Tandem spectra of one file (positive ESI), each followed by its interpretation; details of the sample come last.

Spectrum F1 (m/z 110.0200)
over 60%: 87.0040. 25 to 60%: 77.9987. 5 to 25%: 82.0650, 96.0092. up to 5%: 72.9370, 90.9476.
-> Unknown. Elutes at 410 s.

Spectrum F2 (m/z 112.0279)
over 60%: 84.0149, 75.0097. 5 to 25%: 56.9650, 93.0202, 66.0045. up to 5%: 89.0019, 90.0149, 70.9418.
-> Not annotated. Elutes at 432 s.

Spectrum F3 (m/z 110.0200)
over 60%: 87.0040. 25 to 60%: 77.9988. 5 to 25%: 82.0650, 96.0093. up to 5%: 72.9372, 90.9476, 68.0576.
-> No annotation. Elutes at 434 s.

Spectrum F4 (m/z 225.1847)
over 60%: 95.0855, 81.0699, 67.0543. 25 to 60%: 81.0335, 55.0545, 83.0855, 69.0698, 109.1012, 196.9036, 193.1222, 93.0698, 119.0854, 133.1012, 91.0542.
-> Fragment formulas: 95.0855 C7H11+, 81.0699 C6H9+, 81.0335 C5H5O+, 67.0543 C5H7+. Ion formula C14H25O2+; adduct and structure open. Elutes at 437 s.

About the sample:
Source: Mus musculus
MS platform: Q Exactive
Preparation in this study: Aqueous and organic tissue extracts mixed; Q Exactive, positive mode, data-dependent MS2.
Material: oesophagus tissue
Extract: aqueous and organic extracts mixed
Method: Q Exactive, positive mode, ddMS2
Dataset: Mice GIMap Oesophagus Positive
MassIVE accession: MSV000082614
